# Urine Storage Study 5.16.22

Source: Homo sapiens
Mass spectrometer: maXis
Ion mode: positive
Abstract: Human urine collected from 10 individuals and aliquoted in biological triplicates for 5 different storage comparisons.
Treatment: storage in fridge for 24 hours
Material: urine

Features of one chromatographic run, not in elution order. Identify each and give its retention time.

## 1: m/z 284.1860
85.0297 100
95.0841 10
105.0705 12 C8H9+
123.0802 15 C8H11O+
131.0867 14 C10H11+
134.0973 20 C9H12N+
135.0448 32 C8H7O2+
144.1033 12
145.1015 14 C11H13+
151.0769 17
169.1021 13 C13H13+
175.0767 12
182.0589 16
183.1162 15
197.0825 40
197.1358 14
225.1125 11 C12H17O4+
284.1900 16
Call: Level 3: CAR 8:2 | C15H25NO4 | [M+H]+. Retention 191 s.

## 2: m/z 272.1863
83.0861 12 C6H11+
85.0289 100 C4H5O2+
86.0310 4
107.0514 3
129.0892 5
135.0455 6
144.1026 8 C7H14NO2+
213.1127 22 C11H17O4+
272.1867 19 C14H26NO4+ (precursor)
Call: Level 3: CAR 7:1 | C14H25NO4 | [M+H]+. Retention 179 s.

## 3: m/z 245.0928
115.0544 23 C9H7+
116.0573 3
142.0655 18 C10H8N+
170.0604 100 C11H8NO+
171.0635 11
Call: Ion C13H13N2O3+, likely [M+H]+ of C13H12N2O3; structure open. Likely class: Carboxylic acids and derivatives. Retention 200 s.
Candidates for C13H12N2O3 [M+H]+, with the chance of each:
  Indolyl-3-acryloylglycine, O=C(O)CNC(=O)C=Cc1c[nH]c2ccccc12: 0.30
  2-[3-(1H-indol-2-yl)prop-2-enoylamino]acetic acid, O=C(O)CNC(=O)C=Cc1cc2ccccc2[nH]1: 0.18
  none of these: 0.52

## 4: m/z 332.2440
69.0715 6
85.0287 100 C4H5O2+
86.0321 7
91.0566 6
107.0854 6 C8H11+
109.1013 7 C8H13+
123.1180 8 C9H15+
129.0798 7
131.0866 9 C10H11+
135.1167 30 C10H15+
144.1022 20 C7H14NO2+
149.0601 7 C9H9O2+
197.1326 13
199.1476 7 C15H19+
211.1476 11
255.1600 29 C14H23O4+
330.2308 15
332.2420 43 C17H34NO5+ (precursor)
Call: [M+H]+ of CAR 10:0;O, C17H33NO5 (rule-based lipid annotation). Retention 202 s.

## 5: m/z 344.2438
81.0701 13 C6H9+
85.0289 100 C4H5O2+
93.0703 21 C7H9+
95.0131 6 C5H3O2+
95.0861 20 C7H11+
105.0702 7 C8H9+
107.0858 48 C8H11+
113.0224 5
121.1018 10 C9H13+
123.1174 24 C9H15+
135.1172 63 C10H15+
141.0184 35 C6H5O4+
144.1021 16 C7H14NO2+
147.1168 13 C11H15+
153.1279 27 C10H17O+
165.1266 8
267.1599 9 C15H23O4+
344.2442 53 C18H34NO5+ (precursor)
Call: Lipid: CAR 11:1;O (C18H33NO5, [M+H]+). The places of the oxygens and of any double bond are not determined. Retention 207 s.

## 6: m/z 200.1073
77.0393 12 C6H5+
79.0540 15 C6H7+
103.0538 11 C8H7+
105.0429 8
105.0700 100 C8H9+
106.0742 9
125.0245 6
130.0649 6 C9H8N+
Call: Composition C13H14NO+; not identified further. Retention 145 s.

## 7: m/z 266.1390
84.0445 16 C4H6NO+
84.0831 12
85.0291 100 C4H5O2+
91.0547 13 C7H7+
98.9850 6
105.0342 38 C7H5O+
120.0772 8
121.0274 7
130.0516 10
131.0706 14 C6H11O3+
133.0498 11 C5H9O4+
144.1030 8 C7H14NO2+
157.0752 10
158.0757 9
159.0657 13 C7H11O4+
175.0887 6
176.0903 12
207.0683 6
Call: Composition C14H20NO4+; not identified further. Likely class: Benzene and substituted derivatives. Retention 128 s.
Candidates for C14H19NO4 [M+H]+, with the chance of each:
  Benzoyl-carnitine, C[N+](C)(C)CC(CC(=O)[O-])OC(=O)c1ccccc1: 0.30
  none of these: 0.70

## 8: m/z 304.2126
83.0862 4 C6H11+
85.0289 100 C4H5O2+
86.0321 5
97.1014 5 C7H13+
103.0391 4 C4H7O3+
125.0963 6 C8H13O+
129.0780 2
144.1023 18 C7H14NO2+
145.0492 9 C6H9O4+
146.0596 3
188.0718 2
227.1279 6 C12H19O4+
245.1385 3
304.2132 31 C15H30NO5+ (precursor)
Call: Level 3: CAR 8:0;O | C15H29NO5 | [M+H]+. The places of the oxygens and of any double bond are not determined. Retention 189 s.

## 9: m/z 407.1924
93.0699 23 C7H9+
107.0851 23 C8H11+
109.1002 16
121.1001 19
133.1021 31 C10H13+
135.1162 54 C10H15+
141.0188 57 C6H5O4+
149.1334 100 C11H17+
150.1374 16
151.1123 35 C10H15O+
153.1277 18 C10H17O+
167.1422 30
175.1490 13 C13H19+
177.1281 24 C12H17O+
179.1083 18
195.1397 27
215.1388 12
405.2555 33
Call: Ion C18H31O10+, likely [M+H]+ of C18H30O10; structure open. Retention 214 s.

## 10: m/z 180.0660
77.0393 28 C6H5+
95.0495 20 C6H7O+
105.0345 100 C7H5O+
106.0382 7
Call: Composition C9H10NO3+; not identified further. Another ion of the same compound would help confirm this. Retention 86 s.

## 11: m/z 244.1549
83.0495 3
84.0454 4 C4H6NO+
85.0292 49 C4H5O2+
91.0551 5 C7H7+
109.0283 9 C6H5O2+
115.0548 4
117.0684 6
118.0652 53 C8H8N+
130.0492 9 C5H8NO3+
142.0653 7 C10H8N+
143.0732 17 C10H9N+•
144.0820 31 C10H10N+
146.0600 100 C9H8NO+
170.0601 9
185.0804 2
188.0705 32
Call: Level 3: CAR 5:1 | C12H21NO4 | [M+H]+. Retention 80 s.

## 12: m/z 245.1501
83.0623 7
84.0450 54 C4H6NO+
99.0803 2 C6H11O+ (*C(=O)CCCCC)
101.0702 3 C4H9N2O+
102.0573 2
116.1065 5 C6H14NO+ (*NC(=O)CCCCC)
129.0665 11 C5H9N2O2+
130.0500 100 C5H8NO3+ (*C(CCC(N)=O)C(=O)O)
131.0513 4
147.0766 6 C5H11N2O3+ (*NC(CCC(N)=O)C(=O)O)
227.0829 2
228.0823 2
Call: [M+H]+ of C11H20N2O4; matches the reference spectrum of CCCCCC(=O)NC(CCC(N)=O)C(=O)O. Retention 152 s.

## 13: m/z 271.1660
83.0605 6 C4H7N2+
84.0448 45 C4H6NO+
85.0289 5 C4H5O2+
97.1009 5 C7H13+
101.0718 5 C4H9N2O+
102.0548 3
125.0961 7 C8H13O+
129.0658 6 C5H9N2O2+
130.0500 100 C5H8NO3+
131.0537 5
147.0772 14 C5H11N2O3+
Call: Ion C13H23N2O4+, likely [M+H]+ of C13H22N2O4; structure open. Likely class: Carboxylic acids and derivatives. Retention 204 s.

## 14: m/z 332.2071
83.0858 19 C6H11+
85.0293 100 C4H5O2+
86.0335 11
97.1019 19 C7H13+
125.0240 14 C6H5O3+
125.0967 52 C8H13O+
133.1017 25 C10H13+
144.1036 23
147.1189 10
149.0621 16
153.0907 35 C9H13O2+
171.1014 70 C9H15O3+
189.1133 31 C9H17O4+
209.0446 14
227.1290 14 C12H19O4+
255.1210 15
273.1335 14 C13H21O6+
332.2070 68 C16H30NO6+ (precursor)
Call: Lipid: CAR 9:1;O2 (C16H29NO6, [M+H]+). The places of the oxygens and of any double bond are not determined. Retention 176 s.

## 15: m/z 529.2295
84.0448 5 C4H6NO+
91.0545 4
129.0664 13 C5H9N2O2+
130.0502 100 C5H8NO3+
131.0534 7
136.0757 14 C8H10NO+
147.0769 18 C5H11N2O3+
219.1127 2
247.1080 5 C13H15N2O3+
248.0919 8 C13H14NO4+
265.1188 47 C13H17N2O4+
266.1228 7
287.0996 5 C10H15N4O6+
Call: Composition C26H33N4O8+; not identified further. Likely class: Carboxylic acids and derivatives. Retention 105 s.
Candidates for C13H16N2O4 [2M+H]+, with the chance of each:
  Phenylacetylglutamine, NC(=O)CCC(NC(=O)Cc1ccccc1)C(=O)O: 0.30
  none of these: 0.70

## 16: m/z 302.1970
71.0861 5 C5H11+
85.0287 100 C4H5O2+
99.0809 30 C6H11O+
105.0698 5 C8H9+
116.0709 5 C5H10NO2+
119.0844 9
121.0660 7 C8H9O+
129.0764 6
141.0920 12 C8H13O2+
143.0856 6 C11H11+
144.1021 51 C7H14NO2+
145.0504 14 C6H9O4+
147.0799 7 C10H11O+
159.1024 6 C8H15O3+
161.0961 18 C11H13O+
162.1136 6 C7H16NO3+
243.1216 11
302.1969 67 C15H28NO5+ (precursor)
Call: Level 3: CAR 8:1;O | C15H27NO5 | [M+H]+. Retention 196 s.

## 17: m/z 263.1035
84.0439 6 C4H6NO+
85.0288 22 C4H5O2+
103.0552 6 C8H7+
105.0356 7
120.0798 49
130.0650 89 C9H8N+
131.0687 13
132.0441 48 C8H6NO+
144.9934 12
152.0700 7 C8H10NO2+
157.0769 92 C10H9N2+
158.0606 86 C10H8NO+
159.0627 9
175.0870 100 C10H11N2O+
176.0899 7
181.0163 6
186.0560 10 C11H8NO2+
221.0951 7
Call: Ion C13H15N2O4+, likely [M+H]+ of C13H14N2O4; structure open. Retention 128 s.
Candidates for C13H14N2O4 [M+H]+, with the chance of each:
  2-acetamido-3-(2-oxo-1,3-dihydroindol-3-yl)propanoic acid, CC(=O)NC(CC1C(=O)Nc2ccccc21)C(=O)O: 0.30
  CC(=O)N1C(C(=O)O)CC2(O)c3ccccc3NC12: 0.15
  none of these: 0.55

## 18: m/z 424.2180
93.0703 11 C7H9+
95.0857 5 C7H11+
99.0810 6 C6H11O+
107.0854 8 C8H11+
111.0440 5 C6H7O2+
113.0965 4
121.1010 8 C9H13+
133.1010 4
135.1169 12 C10H15+
139.0762 6 C8H11O2+
141.0182 13 C6H5O4+
149.1326 100 C11H17+
150.1363 10
167.1432 17 C11H19O+
177.1284 15 C12H17O+
195.1387 28 C12H19O2+
196.1445 4
213.1479 4
Call: Ion C18H34NO10+, likely [M+NH4]+ of C18H30O10; structure open. Retention 214 s.

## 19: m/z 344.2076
85.0287 82 C4H5O2+
91.0546 16 C7H7+
93.0718 10
95.0863 22 C7H11+
105.0689 15
109.1006 11 C8H13+
119.0859 87 C9H11+
120.0905 6
123.0812 9 C8H11O+
137.0961 72 C9H13O+
144.1035 26
147.0807 100 C10H11O+
148.0846 15
165.0919 59 C10H13O2+
166.0928 6
239.1283 18 C13H19O4+
267.1230 13 C14H19O5+
344.2068 63
Call: Lipid: CAR 10:2;O2 (C17H29NO6, [M+H]+). Retention 192 s.

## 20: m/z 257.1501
83.0602 6 C4H7N2+
83.0866 8 C6H11+
84.0450 56 C4H6NO+
85.0292 3
93.0574 6
101.0718 3
102.0556 3
111.0802 8 C7H11O+
128.1077 4 C7H14NO+
129.0658 8 C5H9N2O2+
130.0501 100 C5H8NO3+
131.0527 6
147.0770 12 C5H11N2O3+
Call: Ion C12H21N2O4+, likely [M+H]+ of C12H20N2O4; structure open. Likely class: Carboxylic acids and derivatives. Retention 174 s.
Candidates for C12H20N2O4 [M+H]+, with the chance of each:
  N(2)-[(2E)-3-methylhex-2-enoyl]-glutamine, CCCC(C)=CC(=O)NC(CCC(N)=O)C(=O)O: 0.17
  5-amino-2-(hept-2-enoylamino)-5-oxopentanoic acid, CCCCC=CC(=O)NC(CCC(N)=O)C(=O)O (in silico): 0.06
  none of these: 0.77

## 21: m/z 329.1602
85.0285 49 C4H5O2+
85.0658 9 C5H9O+
91.0538 10 C7H7+
93.0697 13 C7H9+
95.0848 17 C7H11+
107.0858 47 C8H11+
125.0951 10
127.0746 9 C7H11O2+
135.1178 35 C10H15+
141.0190 17 C6H5O4+
141.1282 100 C9H17O+
144.1040 15
153.1279 27 C10H17O+
157.0491 11 C7H9O4+
167.1081 11
169.1227 29 C10H17O2+
247.1348 9
265.1444 9 C15H21O4+
Call: Composition C16H25O7+; not identified further. Retention 211 s.

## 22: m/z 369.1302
113.0232 2
130.0653 100 C9H8N+
131.0689 10
176.0709 52 C10H10NO2+
177.0734 5
Call: Ion C16H21N2O8+, likely [M+NH4]+ of C16H17NO8; structure open. Retention 166 s.
Candidates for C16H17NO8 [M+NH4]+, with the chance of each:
  O=C(O)Cc1cn(C2OC(C(=O)O)C(O)C(O)C2O)c2ccccc12 (in silico): 0.13
  Indolylacetylglucuronide, O=C(Cc1c[nH]c2ccccc12)OC1OC(C(=O)O)C(O)C(O)C1O: 0.05
  none of these: 0.82

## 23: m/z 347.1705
85.0289 6 C4H5O2+
91.0546 4 C7H7+
93.0700 29 C7H9+
95.0133 7 C5H3O2+
95.0861 17 C7H11+
105.0705 4
107.0857 78 C8H11+
108.0891 6
109.1008 4 C8H13+
113.0239 6 C5H5O3+
131.0341 4
135.1171 100 C10H15+
136.1206 11
141.0183 56 C6H5O4+
142.0224 4
153.1277 44 C10H17O+
154.1312 5
159.0294 7 C6H7O5+
Call: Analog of 2-(hydroxymethyl)-6-[4-(hydroxymethyl)-1-propan-2-ylcyclohex-3-en-1-yl]oxyoxane-3,4,5-triol (CC(C)C1(OC2OC(CO)C(O)C(O)C2O)CC=C(CO)CC1); mass difference +13.9793, +O -H2. Formula C16H26O8, [M+H]+. The scaffold is a hypothesis. Retention 209 s.

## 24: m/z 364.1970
85.0285 6 C4H5O2+
91.0540 3
93.0704 28 C7H9+
95.0131 4 C5H3O2+
95.0857 15 C7H11+
107.0860 67 C8H11+
108.0893 7
109.1023 5 C8H13+
113.0238 11 C5H5O3+
131.0337 3
135.1173 100 C10H15+
136.1205 10
141.0182 43 C6H5O4+
153.1277 34 C10H17O+
154.1307 4
159.0289 6 C6H7O5+
163.1102 3
165.1270 4
Call: Ion C16H30NO8+, likely [M+NH4]+ of C16H26O8; structure open. Likely class: Organooxygen compounds. Retention 206 s.

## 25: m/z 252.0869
89.0390 11 C7H5+
117.0336 43 C8H5O+
118.0362 4
134.0367 6
145.0286 100 C9H5O2+
146.0333 9
148.1112 2
149.0601 26 C9H9O2+
177.0554 54 C10H9O3+
178.0593 4
Call: Composition C12H14NO5+; not identified further. Retention 158 s.

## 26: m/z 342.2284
81.0701 15 C6H9+
85.0290 100 C4H5O2+
93.0704 9 C7H9+
95.0858 24 C7H11+
119.0860 6 C9H11+
121.1018 18 C9H13+
123.0803 9 C8H11O+
123.1166 15 C9H15+
135.1171 12 C10H15+
139.1114 8 C9H15O+
144.1016 23 C7H14NO2+
145.1023 12 C11H13+
147.1168 10 C11H15+
163.1123 12 C11H15O+
181.1235 6 C11H17O2+
267.1600 11 C15H23O4+
306.0694 6
342.2277 30 C18H32NO5+ (precursor)
Call: Level 3: CAR 11:2;O | C18H31NO5 | [M+H]+. Retention 205 s.

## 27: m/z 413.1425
120.0654 4 C4H10NO3+ (*NC(C(=O)O)C(C)O)
136.0620 100 C5H6N5+ protonated adenine
137.0642 7
162.0416 67 C6H4N5O+
163.0439 6
281.1008 29 C10H13N6O4+ (*n1cnc2c(NC(=O)NC(C(=O)O)C(C)O)ncnc21)
282.1011 4
Call: [M+H]+ of N6-Threonylcarbamoyladenosine (C15H20N6O8); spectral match. C1(n2cnc3c(NC(=O)NC(C(=O)O)C(C)O)ncnc32)OC(CO)C(O)C1O. Belongs to Purine nucleosides. Retention 130 s.
